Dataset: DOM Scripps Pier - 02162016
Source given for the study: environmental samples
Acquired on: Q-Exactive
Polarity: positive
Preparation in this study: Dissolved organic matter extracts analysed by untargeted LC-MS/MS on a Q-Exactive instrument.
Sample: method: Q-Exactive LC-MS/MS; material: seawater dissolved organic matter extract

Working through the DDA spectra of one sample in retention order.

MsmsSpectrum(title=1, selectedIonMz=347.1856, charge="1+", rtSeconds=553, mz_array=np.array([347.1852,329.1744,269.1534,315.1586,287.1638,287.1276,301.1794,283.1690,255.1011,227.1067,241.1225,157.1013,213.1274,227.1427,119.0858,199.1118,297.1479,171.1170,133.1012,255.1376,107.0857,173.0963,159.0807,185.0964,273.1484,315.1227,145.1013,109.1012,81.0702,95.0856,329.2112,159.1172,185.1330,241.1582,311.1644,209.1336]), intensity_array=np.array([100,47,40,38,35,34,28,27,25,25,25,24,24,23,23,22,22,20,20,20,19,19,18,18,18,18,18,18,17,17,17,17,17,17,17,16]), ion=["C20H27O5+ (precursor)","C20H25O4+ loss of H2O","C18H21O2+ loss of C2H6O3","C19H23O4+ loss of CH4O","C18H23O3+ loss of C2H4O2","C17H19O4+ loss of C3H8O","C19H25O3+ loss of CH2O2","C19H23O2+ loss of CH2O2 + H2O","","C15H15O2+","C16H17O2+","C12H13+","C15H17O+","C16H19O+","C9H11+","C14H15O+","C19H21O3+ loss of CH6O2","C13H15+","C10H13+","C17H19O2+ loss of C3H8O3","C8H11+","C12H13O+","C11H11O+","C13H13O+","C17H21O3+ loss of C3H6O2","","C11H13+","C8H13+","C6H9+","C7H11+","","C12H15+","C14H17+","C17H21O+","C20H23O3+ loss of 2 H2O","C16H17+"])
ID: The ion is C20H27O5+.

MsmsSpectrum(title=2, selectedIonMz=363.1807, charge="1+", rtSeconds=553, mz_array=np.array([363.1794,285.1485,331.1537,303.1591,313.1798,345.2071,243.1382,149.0237,271.1328,225.1282,285.1844,345.1695,229.1227,317.1750,157.1015,211.1127,257.1536,313.1430,109.0649,215.1077,331.1904,197.1327,107.0855,187.1115,119.0858,145.1011,239.1434,175.0758,289.1431,183.1169,253.1224,95.0857,133.1012,109.1013,267.1380,299.1638]), intensity_array=np.array([100,55,51,47,45,38,37,37,36,36,35,34,34,32,31,29,29,29,28,28,27,27,26,26,25,25,24,24,23,23,23,23,22,21,21,21]), ion=["C20H27O6+ (precursor)","C18H21O3+ loss of C2H6O3","C19H23O5+ loss of CH4O","C18H23O4+ loss of C2H4O2","","","C16H19O2+","C8H5O3+","C17H19O3+ loss of C3H8O3","C16H17O+","C19H25O2+ loss of CH2O4","C20H25O5+ loss of H2O","C15H17O2+","C19H25O4+ loss of CH2O2","C12H13+","C15H15O+","C17H21O2+","C19H21O4+ loss of CH6O2","C7H9O+","C14H15O2+","","C15H17+","C8H11+","C13H15O+","C9H11+","C11H13+","C17H19O+","C11H11O2+","C17H21O4+ loss of C3H6O2","C14H15+","C17H17O2+","C7H11+","C10H13+","C8H13+","C18H19O2+ loss of C2H8O4","C19H23O3+ loss of CH2O2 + H2O"])
ID: Ion C20H27O6+, likely [M+H]+ of C20H26O6; structure open.

MsmsSpectrum(title=3, selectedIonMz=331.1901, charge="1+", rtSeconds=554, mz_array=np.array([331.1896,313.1794,111.0441,285.1848,271.1327,299.1275,271.1689,203.1069,101.0599,211.1124,189.0913,299.1641,129.0548,183.1167,197.1327,229.1229,225.1284,145.1013,239.1075,253.1227,267.1741,121.1015,250.1161,149.1327,119.0857,243.1381,107.0855,161.0964,171.1168,167.1437,257.1552,135.0805,95.0856,157.1015,313.1433,169.1020]), intensity_array=np.array([100,43,34,32,32,24,24,22,21,20,20,19,19,19,18,17,17,17,17,17,16,16,16,16,16,15,15,15,14,14,14,14,14,14,14,13]), ion=["C20H27O4+ (precursor)","C20H25O3+ loss of H2O","C6H7O2+","C19H25O2+ loss of CH2O2","C17H19O3+ loss of C3H8O","","C18H23O2+ loss of C2H4O2","C13H15O2+","C5H9O2+","C15H15O+","C12H13O2+","C19H23O3+ loss of CH4O","C6H9O3+","C14H15+","C15H17+","C15H17O2+","C16H17O+","C11H13+","","C17H17O2+ loss of C3H10O2","C19H23O+ loss of CH2O2 + H2O","C9H13+","","C11H17+","C9H11+","C16H19O2+ loss of C4H8O2","C8H11+","C11H13O+","C13H15+","C11H19O+","","C9H11O+","C7H11+","C12H13+","","C13H13+"])
ID: The ion is C20H27O4+.

MsmsSpectrum(title=4, selectedIonMz=335.1850, charge="1+", rtSeconds=558, mz_array=np.array([335.1843,303.1591,257.1538,275.1643,201.0912,317.1741,243.1381,215.1075,243.1012,215.1427,317.2112,173.0961,275.1281,159.1172,119.0856,187.1120,285.1482,229.1229,303.1227,257.1174,157.1013,121.1014,145.1015,289.1795,95.0856,133.1010,171.1168,201.1274,109.1013,81.0701,229.1585,105.0701,107.0856,197.1328,173.1324,261.1483]), intensity_array=np.array([100,38,38,35,33,33,32,31,25,24,24,23,23,23,23,22,22,22,22,22,22,22,21,20,20,20,18,18,18,18,18,17,17,17,16,16]), ion=["C19H27O5+ (precursor)","C18H23O4+ loss of CH4O","C17H21O2+ loss of C2H6O3","C17H23O3+ loss of C2H4O2","C13H13O2+","C19H25O4+ loss of H2O","C16H19O2+ loss of C3H8O3","C14H15O2+","","C15H19O+","","C12H13O+","C16H19O4+ loss of C3H8O","C12H15+","C9H11+","C13H15O+","C18H21O3+ loss of CH6O2","C15H17O2+","","C16H17O3+ loss of C3H10O2","C12H13+","C9H13+","C11H13+","C18H25O3+ loss of CH2O2","C7H11+","C10H13+","C13H15+","C14H17O+","C8H13+","C6H9+","C16H21O+","C8H9+","C8H11+","C15H17+","C13H17+","C16H21O3+ loss of C3H6O2"])
ID: The ion is C19H27O5+.

MsmsSpectrum(title=5, selectedIonMz=377.1961, charge="1+", rtSeconds=558, mz_array=np.array([377.1956,345.1705,285.1486,299.1639,267.1381,317.1749,225.1279,359.1850,257.1540,239.1436,327.1594,197.1325,107.0856,243.1380,257.1173,229.1216,317.1382,271.1673,345.1330,161.0969,201.0910,271.1328,133.1014,211.1117,281.1536,171.1169,157.1012,299.1275,215.1079,159.1166,109.1014,135.0806,173.0964,239.1071,331.1904,145.1012]), intensity_array=np.array([100,71,62,61,53,51,49,48,45,42,42,39,39,39,39,35,35,35,34,34,34,34,33,32,32,32,31,31,30,30,30,29,29,29,29,29]), ion=["C21H29O6+ (precursor)","C20H25O5+ loss of CH4O","C18H21O3+ loss of C3H8O3","C19H23O3+ loss of C2H6O3","C18H19O2+","C19H25O4+ loss of C2H4O2","C16H17O+","C21H27O5+ loss of H2O","C17H21O2+","C17H19O+","C20H23O4+ loss of CH6O2","C15H17+","C8H11+","C16H19O2+","C16H17O3+","C15H17O2+","C18H21O5+ loss of C3H8O","","","C11H13O+","C13H13O2+","C17H19O3+","C10H13+","C15H15O+","C19H21O2+ loss of C2H8O4","C13H15+","C12H13+","C18H19O4+ loss of C3H10O2","","C12H15+","C8H13+","C9H11O+","C12H13O+","","C20H27O4+ loss of CH2O2","C11H13+"])
ID: The ion is C21H29O6+.

MsmsSpectrum(title=6, selectedIonMz=239.1643, charge="1+", rtSeconds=559, mz_array=np.array([211.1695,239.1642,207.1382,161.1327,119.0857,175.1484,121.1013,95.0857,135.1169,179.1071,179.1431,81.0702,109.1014,133.1014,105.0700,93.0700,107.0857,91.0543,161.0966,147.1170,207.1019,85.0650,193.1586,189.1273,123.0804,137.0962,189.0914,123.1170,145.1015,165.0911,221.1542,83.0858,109.0287,147.0803,111.0806,109.0649]), intensity_array=np.array([100,71,41,34,29,27,25,23,22,22,21,20,20,19,17,16,15,15,14,14,13,11,11,11,11,10,10,10,10,9,9,9,9,9,8,8]), ion=["C13H23O2+ loss of CO","C14H23O3+ (precursor)","C13H19O2+ loss of CH4O","C12H17+ loss of C2H6O3","C9H11+","C13H19+ loss of CH2O2 + H2O","C9H13+","C7H11+","C10H15+","C11H15O2+ loss of C3H8O","C12H19O+ loss of C2H4O2","C6H9+","C8H13+","C10H13+","C8H9+","C7H9+","C8H11+","C7H7+","C11H13O+ loss of C3H10O2","C11H15+ loss of C3H8O3","","C5H9O+","C13H21O+ loss of CH2O2","C13H17O+ loss of CH6O2","C8H11O+","C9H13O+","","C9H15+","C11H13+ loss of C3H10O3","C10H13O2+ loss of C4H10O","C14H21O2+ loss of H2O","C6H11+","C6H5O2+","","C7H11O+","C7H9O+"])
ID: The ion is C14H23O3+.

MsmsSpectrum(title=7, selectedIonMz=267.1953, charge="1+", rtSeconds=559, mz_array=np.array([267.1955,239.2007,95.0857,81.0701,109.1013,147.1170,249.1849,107.0856,121.1012,203.1798,133.1012,119.0857,93.0700,189.1274,161.1327,85.0650,235.1331,207.1375,137.0962,105.0701,175.1120,207.1011,125.0962,97.1013,149.1324,111.0806,147.0806,217.1229,83.0857,123.0806,135.1171,175.0755,163.1484,161.0964,131.0857,79.0546]), intensity_array=np.array([100,81,42,29,27,23,21,21,20,20,17,16,16,15,14,14,13,13,13,12,12,11,10,10,10,9,9,9,9,9,9,8,8,8,7,7]), ion=["C16H27O3+ (precursor)","C15H27O2+ loss of CO","C7H11+","C6H9+","C8H13+","C11H15+","C16H25O2+ loss of H2O","C8H11+","C9H13+","C15H23+ loss of CH2O2 + H2O","C10H13+","C9H11+","C7H9+","C13H17O+ loss of C3H10O2","C12H17+","C5H9O+","","C13H19O2+ loss of C3H8O","C9H13O+","C8H9+","","","C8H13O+","C7H13+","C11H17+","C7H11O+","","","C6H11+","C8H11O+","C10H15+","","C12H19+","","C10H11+","C6H7+"])
ID: The ion is C16H27O3+.

MsmsSpectrum(title=8, selectedIonMz=347.1855, charge="1+", rtSeconds=559, mz_array=np.array([347.1850,315.1587,287.1642,329.1744,227.1075,287.1275,269.1534,91.0543,227.1430,255.1386,301.1791,241.1228,157.1014,151.0757,213.1282,118.0864,171.1171,213.0924,107.0857,273.1483,159.1170,283.1690,95.0493,209.1334,133.1010,255.1015,173.0965,83.0493,297.1484,241.1591,109.1014,217.1224,185.1324,119.0852,95.0858,174.1277]), intensity_array=np.array([100,54,42,37,35,35,34,32,32,32,32,29,29,28,27,27,24,23,23,22,22,22,22,22,22,21,21,21,21,21,21,21,20,20,20,20]), ion=["C20H27O5+ (precursor)","C19H23O4+ loss of CH4O","C18H23O3+ loss of C2H4O2","C20H25O4+ loss of H2O","C15H15O2+","C17H19O4+ loss of C3H8O","C18H21O2+ loss of C2H6O3","C7H7+","C16H19O+","C17H19O2+ loss of C3H8O3","C19H25O3+ loss of CH2O2","C16H17O2+","C12H13+","C9H11O2+","C15H17O+","","C13H15+","","C8H11+","C17H21O3+ loss of C3H6O2","C12H15+","C19H23O2+ loss of CH2O2 + H2O","C6H7O+","C16H17+","C10H13+","","C12H13O+","C5H7O+","C19H21O3+ loss of CH6O2","C17H21O+","C8H13+","C14H17O2+","C14H17+","C9H11+","C7H11+",""])
ID: The ion is C20H27O5+.

MsmsSpectrum(title=9, selectedIonMz=309.1689, charge="1+", rtSeconds=560, mz_array=np.array([291.1591,263.1641,309.1687,207.1017,277.1440,217.1225,249.1484,231.1384,291.1943,175.1120,189.0914,119.0857,133.1012,203.1066,217.0867,161.0960,171.1169,81.0701,121.1014,147.1169,189.1275,245.1167,95.0856,145.1013,107.0857,203.1437,277.1076,161.1327,259.1340,109.1013,109.0650,147.0805,157.1016,235.1315,105.0701,123.0806]), intensity_array=np.array([100,92,58,19,17,13,11,11,10,10,9,9,9,8,8,8,8,8,7,7,7,7,7,7,7,7,7,6,6,6,6,6,6,6,6,6]), ion=["C17H23O4+ loss of H2O","C16H23O3+ loss of CH2O2","C17H25O5+ (precursor)","C12H15O3+","C16H21O4+ loss of CH4O","C14H17O2+ loss of C3H8O3","C15H21O3+ loss of C2H4O2","C15H19O2+ loss of C2H6O3","","C12H15O+","C12H13O2+","C9H11+","C10H13+","C13H15O2+","","C11H13O+","C13H15+","C6H9+","C9H13+","C11H15+","C13H17O+","C15H17O3+ loss of C2H8O2","C7H11+","C11H13+","C8H11+","C14H19O+","","C12H17+","C16H19O3+ loss of CH6O2","C8H13+","C7H9O+","C10H11O+","C12H13+","","C8H9+","C8H11O+"])
ID: Ion C17H25O5+, likely [M+H]+ of C17H24O5; structure open.

MsmsSpectrum(title=10, selectedIonMz=363.1802, charge="1+", rtSeconds=561, mz_array=np.array([363.1790,331.1541,271.1327,285.1483,225.1282,303.1588,95.0857,257.1540,149.0233,243.1381,81.0701,313.1795,229.1223,345.2071,107.0857,345.1690,109.1012,119.0856,313.1426,159.1170,187.1121,211.1124,173.0963,183.1166,215.1065,171.1166,123.0806,201.1278,243.1016,303.1223,197.1326,253.1232,145.1012,133.1014,105.0701,303.1955]), intensity_array=np.array([100,60,50,49,44,43,42,40,38,37,36,35,35,32,31,30,30,29,29,28,28,27,26,26,25,25,25,25,24,24,24,23,22,22,22,21]), ion=["C20H27O6+ (precursor)","C19H23O5+ loss of CH4O","C17H19O3+ loss of C3H8O3","C18H21O3+ loss of C2H6O3","C16H17O+","C18H23O4+ loss of C2H4O2","C7H11+","C17H21O2+","C8H5O3+","C16H19O2+","C6H9+","","C15H17O2+","","C8H11+","C20H25O5+ loss of H2O","C8H13+","C9H11+","C19H21O4+ loss of CH6O2","C12H15+","C13H15O+","C15H15O+","C12H13O+","C14H15+","C14H15O2+","C13H15+","C8H11O+","C14H17O+","C15H15O3+","C17H19O5+ loss of C3H8O","C15H17+","C17H17O2+","C11H13+","C10H13+","C8H9+",""])
ID: Ion C20H27O6+, likely [M+H]+ of C20H26O6; structure open.

MsmsSpectrum(title=11, selectedIonMz=253.1797, charge="1+", rtSeconds=562, mz_array=np.array([133.1013,189.1640,93.0700,95.0857,119.0857,235.1694,107.0857,121.1013,109.1014,81.0701,207.1746,91.0544,147.1169,97.1013,137.0961,83.0858,105.0700,151.1121,98.9843,123.1169,199.1483,123.0805,79.0545,217.1591,135.1169,97.0650,193.1225,175.1481,135.0806,221.1172,193.0858,161.1325,111.0805,175.1122,125.0963,235.1335]), intensity_array=np.array([100,83,61,59,52,51,48,48,47,46,36,35,32,31,30,29,27,26,23,23,23,23,22,21,20,19,19,17,17,16,14,14,14,13,13,12]), ion=["C10H13+","C14H21+ loss of CH2O2 + H2O","C7H9+","C7H11+","C9H11+","C15H23O2+ loss of H2O","C8H11+","C9H13+","C8H13+","C6H9+","C14H23O+ loss of CH2O2","C7H7+","C11H15+","C7H13+","C9H13O+","C6H11+","C8H9+","C10H15O+","","C9H15+","C15H19+ loss of 3 H2O","C8H11O+","C6H7+","C15H21O+ loss of 2 H2O","C10H15+","C6H9O+","C12H17O2+ loss of C3H8O","C13H19+ loss of C2H6O3","C9H11O+","","","C12H17+ loss of C3H8O3","C7H11O+","C12H15O+ loss of C3H10O2","C8H13O+",""])
ID: The ion is C15H25O3+.

MsmsSpectrum(title=12, selectedIonMz=377.1962, charge="1+", rtSeconds=565, mz_array=np.array([377.1956,299.1638,345.1700,285.1480,317.1745,257.1540,327.1587,271.1690,267.1378,257.1166,225.1276,239.1438,359.1847,107.0857,197.1325,285.1120,271.1330,317.1382,211.1122,243.1390,183.1165,215.1069,171.1167,119.0856,109.0649,157.1016,187.1119,313.1424,173.0961,121.0649,299.1278,95.0856,133.1012,281.1530,229.1234,197.0971]), intensity_array=np.array([100,69,68,55,46,38,37,37,35,35,34,33,33,33,32,31,31,31,31,31,31,29,28,28,28,28,28,27,27,26,26,26,26,26,26,26]), ion=["C21H29O6+ (precursor)","C19H23O3+ loss of C2H6O3","C20H25O5+ loss of CH4O","C18H21O3+ loss of C3H8O3","C19H25O4+ loss of C2H4O2","C17H21O2+","C20H23O4+ loss of CH6O2","C18H23O2+","C18H19O2+","C16H17O3+","C16H17O+","C17H19O+","C21H27O5+ loss of H2O","C8H11+","C15H17+","","C17H19O3+","C18H21O5+ loss of C3H8O","C15H15O+","C16H19O2+","C14H15+","C14H15O2+","C13H15+","C9H11+","C7H9O+","C12H13+","C13H15O+","","C12H13O+","C8H9O+","C18H19O4+ loss of C3H10O2","C7H11+","C10H13+","C19H21O2+ loss of C2H8O4","C15H17O2+","C14H13O+"])
ID: Ion C21H29O6+, likely [M+H]+ of C21H28O6; structure open.

MsmsSpectrum(title=13, selectedIonMz=393.1910, charge="1+", rtSeconds=565, mz_array=np.array([393.1906,361.1651,255.1375,301.1435,213.1275,241.1227,283.1328,315.1584,109.0649,333.1696,273.1480,329.1383,171.1171,121.1011,133.1010,107.0855,95.0856,269.1529,269.1190,287.1644,199.1114,157.1016,109.1013,119.0856,145.1011,81.0702,185.1323,95.0491,227.1072,185.0963,343.1539,161.0963,227.1436,183.1167,131.0860,123.0803]), intensity_array=np.array([100,59,52,48,46,44,42,39,39,37,37,37,36,36,35,35,35,33,33,33,33,32,31,31,30,30,30,29,29,29,28,27,27,26,26,26]), ion=["C21H29O7+ (precursor)","C20H25O6+ loss of CH4O","C17H19O2+","C18H21O4+ loss of C3H8O3","C15H17O+","C16H17O2+","C18H19O3+","C19H23O4+ loss of C2H6O3","C7H9O+","C19H25O5+ loss of C2H4O2","C17H21O3+","C19H21O5+ loss of C2H8O2","C13H15+","C9H13+","C10H13+","C8H11+","C7H11+","","","C18H23O3+","C14H15O+","C12H13+","C8H13+","C9H11+","C11H13+","C6H9+","C14H17+","C6H7O+","C15H15O2+","C13H13O+","C20H23O5+ loss of CH6O2","C11H13O+","C16H19O+","C14H15+","C10H11+","C8H11O+"])
ID: The ion is C21H29O7+. Another ion of the same compound would help confirm this.

MsmsSpectrum(title=14, selectedIonMz=347.1856, charge="1+", rtSeconds=566, mz_array=np.array([347.1846,83.0494,129.0546,329.1743,287.1639,269.1533,315.1583,109.1013,255.1380,213.1274,227.1068,95.0493,301.1790,287.1275,227.1427,113.0597,255.1015,107.0856,125.0963,173.1173,199.1116,171.1167,111.0442,135.0806,185.0966,95.0856,157.1016,185.1323,315.1210,241.1227,173.0962,93.0699,119.0855,159.1170,297.1477,213.0914]), intensity_array=np.array([100,52,45,41,40,37,35,33,28,28,28,27,26,25,25,25,24,24,23,23,23,22,22,21,21,21,21,20,20,20,19,19,18,18,18,18]), ion=["C20H27O5+ (precursor)","C5H7O+","C6H9O3+","C20H25O4+ loss of H2O","C18H23O3+ loss of C2H4O2","C18H21O2+ loss of C2H6O3","C19H23O4+ loss of CH4O","C8H13+","C17H19O2+ loss of C3H8O3","C15H17O+","C15H15O2+","C6H7O+","C19H25O3+ loss of CH2O2","C17H19O4+ loss of C3H8O","C16H19O+","C6H9O2+","","C8H11+","C8H13O+","C9H17O3+","C14H15O+","C13H15+","C6H7O2+","C9H11O+","C13H13O+","C7H11+","C12H13+","C14H17+","","C16H17O2+","C12H13O+","C7H9+","C9H11+","C12H15+","C19H21O3+ loss of CH6O2","C14H13O2+"])
ID: The ion is C20H27O5+.

MsmsSpectrum(title=15, selectedIonMz=363.1804, charge="1+", rtSeconds=567, mz_array=np.array([363.1788,285.1485,331.1536,303.1587,243.1388,271.1331,229.1219,225.1277,253.1219,149.0237,331.1905,257.1542,313.1794,211.1121,313.1429,183.1170,243.1013,345.2076,285.1846,171.1171,159.1171,271.1692,105.0700,173.0964,345.1727,215.1066,95.0856,197.1323,135.0807,161.0961,187.1117,303.1221,107.0857,109.0647,201.1277,133.1010]), intensity_array=np.array([100,57,55,51,49,47,42,39,39,38,37,36,34,33,33,33,33,32,32,31,30,30,30,29,28,28,28,28,27,27,27,27,27,27,27,26]), ion=["C20H27O6+ (precursor)","C18H21O3+ loss of C2H6O3","C19H23O5+ loss of CH4O","C18H23O4+ loss of C2H4O2","C16H19O2+","C17H19O3+ loss of C3H8O3","C15H17O2+","C16H17O+","C17H17O2+","C8H5O3+","","C17H21O2+","","C15H15O+","C19H21O4+ loss of CH6O2","C14H15+","C15H15O3+","","C19H25O2+ loss of CH2O4","C13H15+","C12H15+","C18H23O2+ loss of C2H4O4","C8H9+","C12H13O+","","C14H15O2+","C7H11+","C15H17+","C9H11O+","C11H13O+","C13H15O+","C17H19O5+ loss of C3H8O","C8H11+","C7H9O+","C14H17O+","C10H13+"])
ID: Ion C20H27O6+, likely [M+H]+ of C20H26O6; structure open.

MsmsSpectrum(title=16, selectedIonMz=317.1749, charge="1+", rtSeconds=568, mz_array=np.array([317.1740,129.0547,101.0599,257.1536,111.0442,153.1277,299.1637,139.1118,285.1485,257.1174,135.1169,271.1694,95.0855,197.1328,121.1011,115.0391,225.1283,299.1998,229.1590,107.0858,93.0701,243.1383,171.1167,187.1117,239.1431,157.1015,215.1079,145.1015,183.1168,161.0962,97.0650,211.1125,171.1381,211.1485,133.1011,81.0700]), intensity_array=np.array([100,90,80,71,45,41,38,33,29,28,28,27,25,22,22,22,21,20,20,20,20,20,19,19,19,18,18,18,18,17,17,17,17,17,16,16]), ion=["C19H25O4+ (precursor)","C6H9O3+","C5H9O2+","C17H21O2+ loss of C2H4O2","C6H7O2+","C10H17O+","C19H23O3+ loss of H2O","C9H15O+","C18H21O3+ loss of CH4O","C16H17O3+ loss of C3H8O","C10H15+","C18H23O2+ loss of CH2O2","C7H11+","C15H17+","C9H13+","C5H7O3+","C16H17O+ loss of C3H8O3","","C16H21O+ loss of C3H4O3","C8H11+","C7H9+","C16H19O2+ loss of C3H6O2","C13H15+","C13H15O+","C17H19O+ loss of C2H6O3","C12H13+","","C11H13+","C14H15+","C11H13O+","C6H9O+","C15H15O+","C10H19O2+","C16H19+","C10H13+","C6H9+"])
ID: The ion is C19H25O4+.

MsmsSpectrum(title=17, selectedIonMz=333.1696, charge="1+", rtSeconds=568, mz_array=np.array([105.0336,333.1682,314.9835,273.1483,315.1951,301.1427,241.1225,213.1276,287.1980,255.1380,171.1167,315.1581,145.1015,259.1328,213.0919,199.1117,287.1310,157.1012,107.0855,185.1328,273.1123,273.1841,297.1844,135.0803,119.0857,227.1432,133.1016,159.1171,95.0855,227.1072,301.1792,149.0965,81.0701,185.0965,241.0859,95.0492]), intensity_array=np.array([100,71,53,40,36,34,29,27,26,25,24,21,21,21,21,20,20,19,19,18,18,18,17,16,16,16,16,15,15,15,15,15,15,14,14,14]), ion=["C7H5O+","C19H25O5+ (precursor)","","C17H21O3+ loss of C2H4O2","","C18H21O4+ loss of CH4O","C16H17O2+ loss of C3H8O3","C15H17O+","","C17H19O2+ loss of C2H6O3","C13H15+","","C11H13+","C16H19O3+ loss of C3H6O2","C14H13O2+","C14H15O+","","C12H13+","C8H11+","C14H17+","C16H17O4+ loss of C3H8O","","","C9H11O+","C9H11+","C16H19O+","C10H13+","C12H15+","C7H11+","C15H15O2+","","C10H13O+","C6H9+","C13H13O+","","C6H7O+"])
ID: The ion is C19H25O5+.

MsmsSpectrum(title=18, selectedIonMz=377.1963, charge="1+", rtSeconds=570, mz_array=np.array([377.1957,345.1700,299.1640,285.1487,317.1754,327.1592,359.1853,239.1434,285.1123,271.1683,145.1014,257.1534,229.1223,119.0856,197.1324,267.1384,107.0857,257.1171,157.1015,109.0650,345.1329,243.1380,95.0857,271.1331,105.0700,281.1537,121.1013,215.1076,81.0701,225.1283,171.1165,159.1172,173.1324,123.0804,133.1016,149.0962]), intensity_array=np.array([100,78,66,57,51,44,42,40,38,38,36,36,36,36,35,35,34,33,32,32,31,31,30,30,30,29,29,29,28,28,28,28,28,27,27,27]), ion=["C21H29O6+ (precursor)","C20H25O5+ loss of CH4O","C19H23O3+ loss of C2H6O3","C18H21O3+ loss of C3H8O3","C19H25O4+ loss of C2H4O2","C20H23O4+ loss of CH6O2","C21H27O5+ loss of H2O","C17H19O+","","","C11H13+","C17H21O2+","C15H17O2+","C9H11+","C15H17+","C18H19O2+","C8H11+","C16H17O3+","C12H13+","C7H9O+","","C16H19O2+","C7H11+","C17H19O3+","C8H9+","C19H21O2+ loss of C2H8O4","C9H13+","C14H15O2+","C6H9+","C16H17O+","C13H15+","C12H15+","C13H17+","C8H11O+","C10H13+","C10H13O+"])
ID: The ion is C21H29O6+.
